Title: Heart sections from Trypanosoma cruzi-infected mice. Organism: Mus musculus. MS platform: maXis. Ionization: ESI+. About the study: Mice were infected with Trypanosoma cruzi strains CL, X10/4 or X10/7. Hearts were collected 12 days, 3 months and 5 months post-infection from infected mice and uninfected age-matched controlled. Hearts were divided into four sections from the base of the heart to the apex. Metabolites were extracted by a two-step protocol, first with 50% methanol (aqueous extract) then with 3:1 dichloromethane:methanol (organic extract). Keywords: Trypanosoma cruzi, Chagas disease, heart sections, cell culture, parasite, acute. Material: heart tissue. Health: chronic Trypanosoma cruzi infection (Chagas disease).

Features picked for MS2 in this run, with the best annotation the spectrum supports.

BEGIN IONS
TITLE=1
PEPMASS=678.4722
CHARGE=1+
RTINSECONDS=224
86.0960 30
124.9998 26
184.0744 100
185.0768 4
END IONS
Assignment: Composition C35H69NO9P+; not identified further. Likely class: Glycerophospholipids.
Peak assignments: m/z 86.0960 C5H12N+

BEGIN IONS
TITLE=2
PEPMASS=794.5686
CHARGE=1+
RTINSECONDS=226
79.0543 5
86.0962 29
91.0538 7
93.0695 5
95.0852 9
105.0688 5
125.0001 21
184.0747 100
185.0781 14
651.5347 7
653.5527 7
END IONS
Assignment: Composition C45H81NO8P+; not identified further.
Peak assignments: m/z 79.0543 C6H7+; m/z 86.0962 C5H12N+; m/z 91.0538 C7H7+; m/z 93.0695 C7H9+; m/z 95.0852 C7H11+; m/z 105.0688 C8H9+; m/z 653.5527 C43H73O4+ loss of C2H8NO4P

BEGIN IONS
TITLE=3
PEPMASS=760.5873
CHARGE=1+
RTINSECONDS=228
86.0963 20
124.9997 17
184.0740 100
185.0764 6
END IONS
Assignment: Lipid: PC 34:1 (C42H82NO8P, [M+H]+).
Peak assignments: m/z 86.0963 C5H12N+

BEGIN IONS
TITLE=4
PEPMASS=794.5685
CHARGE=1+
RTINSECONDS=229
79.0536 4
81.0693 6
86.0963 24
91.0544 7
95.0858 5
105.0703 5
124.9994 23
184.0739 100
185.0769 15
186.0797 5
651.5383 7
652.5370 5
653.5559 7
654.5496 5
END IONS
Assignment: Composition C45H81NO8P+; not identified further. Likely class: Glycerophospholipids.
Peak assignments: m/z 79.0536 C6H7+; m/z 81.0693 C6H9+; m/z 86.0963 C5H12N+; m/z 91.0544 C7H7+; m/z 95.0858 C7H11+; m/z 105.0703 C8H9+; m/z 651.5383 C43H71O4+ loss of C2H10NO4P; m/z 652.5370 C39H75NO4P+ loss of C6H6O4

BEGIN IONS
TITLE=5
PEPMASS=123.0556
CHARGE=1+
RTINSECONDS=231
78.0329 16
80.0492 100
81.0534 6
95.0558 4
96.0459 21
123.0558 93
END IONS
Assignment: C6H6N2O, seen as [M+H]+; assigned to Nicotinamide, NC(=O)c1cccnc1. Likely class: Pyridines and derivatives.
Structure candidates for C6H6N2O [M+H]+, most likely first: Nicotinamide, NC(=O)c1cccnc1 (0.90); something else (0.10)
Peak assignments: m/z 78.0329 C5H4N+ loss of CH3NO; m/z 80.0492 C5H6N+ loss of HNCO; m/z 123.0558 precursor

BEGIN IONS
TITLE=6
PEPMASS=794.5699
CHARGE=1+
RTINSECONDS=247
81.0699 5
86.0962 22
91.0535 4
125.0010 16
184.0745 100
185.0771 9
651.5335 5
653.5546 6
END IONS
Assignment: Composition C45H81NO8P+; not identified further.
Peak assignments: m/z 81.0699 C6H9+; m/z 86.0962 C5H12N+; m/z 91.0535 C7H7+; m/z 653.5546 C43H73O4+ loss of C2H8NO4P

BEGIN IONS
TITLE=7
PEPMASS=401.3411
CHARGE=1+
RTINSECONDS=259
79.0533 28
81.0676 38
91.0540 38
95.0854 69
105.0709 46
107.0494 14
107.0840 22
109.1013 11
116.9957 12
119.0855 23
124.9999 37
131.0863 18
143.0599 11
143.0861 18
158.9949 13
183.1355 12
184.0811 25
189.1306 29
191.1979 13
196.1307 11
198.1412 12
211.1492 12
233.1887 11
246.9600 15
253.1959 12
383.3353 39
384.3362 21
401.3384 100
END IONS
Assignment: Composition C27H45O2+; not identified further.
Structure candidates for C27H44O2 [M+H]+, most likely first: alfacalcidol, C=C1C(=CC=C2CCCC3(C)C2CCC3C(C)CCCC(C)C)CC(O)CC1O (0.47); cholesta-5,7-dien-3beta,25-diol, CC(CCCC(C)(C)O)C1CCC2C3=CC=C4CC(O)CCC4(C)C3CCC21C (0.07); C=C1CC(O)C(O)CC1=CC=C1CCCC2(C)C1CCC2C(C)CCCC(C)C (0.04); something else (0.42)
Peak assignments: m/z 79.0533 C6H7+; m/z 91.0540 C7H7+; m/z 95.0854 C7H11+; m/z 105.0709 C8H9+; m/z 107.0494 C7H7O+; m/z 107.0840 C8H11+; m/z 109.1013 C8H13+; m/z 119.0855 C9H11+; m/z 131.0863 C10H11+; m/z 143.0861 C11H11+; m/z 211.1492 C16H19+ loss of C11H26O2; m/z 233.1887 C16H25O+ loss of C11H20O; m/z 401.3384 precursor

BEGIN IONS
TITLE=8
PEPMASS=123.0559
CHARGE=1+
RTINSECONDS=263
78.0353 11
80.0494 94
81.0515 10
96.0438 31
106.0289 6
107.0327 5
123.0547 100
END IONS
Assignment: C6H6N2O, seen as [M+H]+; assigned to Nicotinamide, NC(=O)c1cccnc1.
Structure candidates for C6H6N2O [M+H]+, most likely first: Nicotinamide, NC(=O)c1cccnc1 (0.90); something else (0.10)
Peak assignments: m/z 80.0494 C5H6N+ loss of HNCO; m/z 96.0438 C5H6NO+ loss of HCN; m/z 106.0289 C6H4NO+ loss of NH3; m/z 123.0547 precursor

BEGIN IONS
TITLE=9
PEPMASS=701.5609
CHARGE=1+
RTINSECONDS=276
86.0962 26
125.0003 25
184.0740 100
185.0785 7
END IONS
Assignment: Lipid: SM 34:2;O2 (C39H77N2O6P, [M+H]+).
Peak assignments: m/z 86.0962 C5H12N+

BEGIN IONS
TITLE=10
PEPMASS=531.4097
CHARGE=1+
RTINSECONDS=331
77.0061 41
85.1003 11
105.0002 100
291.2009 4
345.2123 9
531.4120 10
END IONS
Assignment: C30H59O5S+; most likely C30H58O5S as [M+H]+. No structure assigned. Likely class: Carboxylic acids and derivatives.
Structure candidates for C30H58O5S [M+H]+, most likely first: Didodecyl 3,3'-sulphinylbispropionate, CCCCCCCCCCCCOC(=O)CC[S+]([O-])CCC(=O)OCCCCCCCCCCCC (0.30); CCCCCCCCCCCCOC(=O)CCSCCC(=O)OCCCCCCC(O)CCCCC (0.04); CCCCCCCCCCCCOC(=O)CCSCC(O)C(=O)OCCCCCCCCCCCC (0.03); CCCCCCCCCCCCOC(=O)CCSCCC(=O)OCCCCCCCCCCCCO (in silico) (0.03); something else (0.60)
Peak assignments: m/z 77.0061 C2H5OS+; m/z 85.1003 C6H13+; m/z 105.0002 C3H5O2S+; m/z 291.2009 C15H31O3S+; m/z 531.4120 precursor

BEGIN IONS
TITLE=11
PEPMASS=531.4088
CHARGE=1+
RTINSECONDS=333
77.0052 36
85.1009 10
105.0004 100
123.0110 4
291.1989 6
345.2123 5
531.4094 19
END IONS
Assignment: Composition C30H59O5S+; not identified further.
Peak assignments: m/z 77.0052 C2H5OS+; m/z 85.1009 C6H13+; m/z 105.0004 C3H5O2S+; m/z 123.0110 C3H7O3S+; m/z 291.1989 C15H31O3S+; m/z 531.4094 precursor

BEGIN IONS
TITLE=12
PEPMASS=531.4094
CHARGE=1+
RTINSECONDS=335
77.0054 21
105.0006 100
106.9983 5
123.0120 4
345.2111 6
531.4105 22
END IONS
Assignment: C30H59O5S+; most likely C30H58O5S as [M+H]+. No structure assigned.
Structure candidates for C30H58O5S [M+H]+, most likely first: Didodecyl 3,3'-sulphinylbispropionate, CCCCCCCCCCCCOC(=O)CC[S+]([O-])CCC(=O)OCCCCCCCCCCCC (0.44); CCCCCCCCCCCCOC(=O)CCSCCC(=O)OCCCCCCC(O)CCCCC (0.04); CCCCCCCCCCCCOC(=O)CCSCC(O)C(=O)OCCCCCCCCCCCC (0.03); CCCCCCCCCCCCOC(=O)CCSCCC(=O)OCCCCCCCCCCCCO (in silico) (0.03); something else (0.46)
Peak assignments: m/z 77.0054 C2H5OS+; m/z 105.0006 C3H5O2S+; m/z 106.9983 C2H3O5+; m/z 123.0120 C3H7O3S+; m/z 345.2111 C18H33O4S+ loss of C12H26O; m/z 531.4105 precursor

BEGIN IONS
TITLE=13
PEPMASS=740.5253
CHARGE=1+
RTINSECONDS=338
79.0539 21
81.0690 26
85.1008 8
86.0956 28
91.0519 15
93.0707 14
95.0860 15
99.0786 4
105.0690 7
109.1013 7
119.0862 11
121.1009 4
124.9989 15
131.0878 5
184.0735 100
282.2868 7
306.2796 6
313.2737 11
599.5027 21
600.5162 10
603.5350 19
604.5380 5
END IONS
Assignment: Composition C41H75NO8P+; not identified further. Likely class: Glycerophospholipids.
Peak assignments: m/z 79.0539 C6H7+; m/z 81.0690 C6H9+; m/z 85.1008 C6H13+; m/z 86.0956 C5H12N+; m/z 93.0707 C7H9+; m/z 95.0860 C7H11+; m/z 105.0690 C8H9+; m/z 109.1013 C8H13+; m/z 119.0862 C9H11+; m/z 121.1009 C9H13+; m/z 306.2796 C20H36NO+; m/z 313.2737 C19H37O3+; m/z 599.5027 C39H67O4+ loss of C2H8NO4P; m/z 603.5350 C39H71O4+ loss of C2H4NO4P

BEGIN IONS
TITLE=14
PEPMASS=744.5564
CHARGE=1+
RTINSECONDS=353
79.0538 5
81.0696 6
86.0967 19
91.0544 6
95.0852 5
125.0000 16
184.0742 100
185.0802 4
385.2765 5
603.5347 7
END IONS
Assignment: Composition C41H79NO8P+; not identified further.
Peak assignments: m/z 79.0538 C6H7+; m/z 81.0696 C6H9+; m/z 86.0967 C5H12N+; m/z 91.0544 C7H7+; m/z 95.0852 C7H11+; m/z 603.5347 C39H71O4+ loss of C2H8NO4P

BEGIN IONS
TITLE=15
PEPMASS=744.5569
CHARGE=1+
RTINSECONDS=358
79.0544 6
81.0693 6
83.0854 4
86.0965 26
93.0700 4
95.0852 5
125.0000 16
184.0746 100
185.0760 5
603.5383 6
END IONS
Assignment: Composition C41H79NO8P+; not identified further.
Peak assignments: m/z 79.0544 C6H7+; m/z 81.0693 C6H9+; m/z 83.0854 C6H11+; m/z 86.0965 C5H12N+; m/z 93.0700 C7H9+; m/z 95.0852 C7H11+; m/z 603.5383 C39H71O4+ loss of C2H8NO4P

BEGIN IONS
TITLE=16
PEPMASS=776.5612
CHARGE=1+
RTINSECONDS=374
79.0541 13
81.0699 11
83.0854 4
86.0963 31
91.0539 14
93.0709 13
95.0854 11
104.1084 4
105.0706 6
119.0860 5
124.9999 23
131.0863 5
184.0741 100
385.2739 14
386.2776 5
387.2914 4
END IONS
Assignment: Composition C45H79NO7P+; not identified further. Likely class: Glycerophospholipids.
Peak assignments: m/z 79.0541 C6H7+; m/z 81.0699 C6H9+; m/z 83.0854 C6H11+; m/z 86.0963 C5H12N+; m/z 91.0539 C7H7+; m/z 93.0709 C7H9+; m/z 95.0854 C7H11+; m/z 105.0706 C8H9+; m/z 119.0860 C9H11+; m/z 131.0863 C10H11+

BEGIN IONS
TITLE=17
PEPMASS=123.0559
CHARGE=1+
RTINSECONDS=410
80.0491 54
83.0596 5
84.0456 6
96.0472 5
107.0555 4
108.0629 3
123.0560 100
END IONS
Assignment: C6H7N2O+; most likely C6H6N2O as [M+H]+. No structure assigned.
Structure candidates for C6H6N2O [M+H]+, most likely first: Nicotinamide, NC(=O)c1cccnc1 (0.10); Isonicotinamide, NC(=O)c1ccncc1 (0.07); something else (0.83)
Peak assignments: m/z 80.0491 C5H6N+ loss of HNCO; m/z 84.0456 C4H6NO+ loss of C2HN; m/z 123.0560 precursor

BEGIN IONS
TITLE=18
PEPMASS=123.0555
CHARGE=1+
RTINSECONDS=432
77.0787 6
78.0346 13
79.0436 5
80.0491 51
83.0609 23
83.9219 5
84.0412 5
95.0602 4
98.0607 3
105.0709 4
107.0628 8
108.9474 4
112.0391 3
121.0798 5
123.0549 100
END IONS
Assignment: C6H7N2O+; most likely C6H6N2O as [M+H]+. No structure assigned.
Structure candidates for C6H6N2O [M+H]+, most likely first: Nicotinamide, NC(=O)c1cccnc1 (0.39); Isonicotinamide, NC(=O)c1ccncc1 (0.07); something else (0.54)
Peak assignments: m/z 78.0346 C5H4N+ loss of CH3NO; m/z 80.0491 C5H6N+ loss of HNCO; m/z 95.0602 C5H7N2+ loss of CO; m/z 123.0549 precursor

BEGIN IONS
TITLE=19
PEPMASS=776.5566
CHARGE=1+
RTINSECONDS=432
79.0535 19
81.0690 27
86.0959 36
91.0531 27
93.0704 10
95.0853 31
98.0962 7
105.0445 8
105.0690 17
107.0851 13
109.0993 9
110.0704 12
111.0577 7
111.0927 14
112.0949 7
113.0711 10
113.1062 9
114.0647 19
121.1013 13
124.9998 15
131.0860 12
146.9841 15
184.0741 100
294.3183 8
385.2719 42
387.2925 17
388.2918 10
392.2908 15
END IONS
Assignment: Composition C45H79NO7P+; not identified further.
Peak assignments: m/z 79.0535 C6H7+; m/z 81.0690 C6H9+; m/z 86.0959 C5H12N+; m/z 91.0531 C7H7+; m/z 93.0704 C7H9+; m/z 95.0853 C7H11+; m/z 98.0962 C6H12N+; m/z 105.0690 C8H9+; m/z 107.0851 C8H11+; m/z 121.1013 C9H13+; m/z 131.0860 C10H11+; m/z 146.9841 C4H4O4P+

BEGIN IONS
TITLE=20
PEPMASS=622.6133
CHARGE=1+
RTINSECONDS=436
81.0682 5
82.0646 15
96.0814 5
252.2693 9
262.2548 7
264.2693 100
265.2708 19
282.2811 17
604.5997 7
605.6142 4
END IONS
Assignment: Fragments are those of a ceramide. Mass fits Cer 18:1;O2/22:0, C40H79NO3, as [M+H]+.
Peak assignments: m/z 82.0646 C5H8N+; m/z 96.0814 C6H10N+; m/z 252.2693 C17H34N+; m/z 262.2548 C18H32N+; m/z 264.2693 C18H34N+; m/z 282.2811 C18H36NO+; m/z 604.5997 C40H78NO2+ loss of H2O

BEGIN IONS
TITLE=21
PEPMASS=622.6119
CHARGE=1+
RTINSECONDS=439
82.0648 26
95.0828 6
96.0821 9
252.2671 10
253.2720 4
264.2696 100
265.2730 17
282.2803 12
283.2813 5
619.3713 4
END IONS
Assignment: Cer 18:1;O2/22:0, C40H79NO3, [M+H]+; ceramide by its class-specific fragments. Double-bond positions are not determined.
Peak assignments: m/z 82.0648 C5H8N+; m/z 252.2671 C17H34N+; m/z 264.2696 C18H34N+; m/z 282.2803 C18H36NO+

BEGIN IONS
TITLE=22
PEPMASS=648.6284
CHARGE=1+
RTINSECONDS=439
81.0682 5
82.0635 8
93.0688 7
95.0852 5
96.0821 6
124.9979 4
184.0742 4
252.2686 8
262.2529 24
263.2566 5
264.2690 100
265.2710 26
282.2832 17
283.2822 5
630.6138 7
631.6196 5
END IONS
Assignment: C42H82NO3+; most likely C42H81NO3 as [M+H]+. No structure assigned.
Peak assignments: m/z 93.0688 C7H9+; m/z 95.0852 C7H11+; m/z 252.2686 C17H34N+; m/z 262.2529 C18H32N+; m/z 264.2690 C18H34N+; m/z 630.6138 C42H80NO2+ loss of H2O
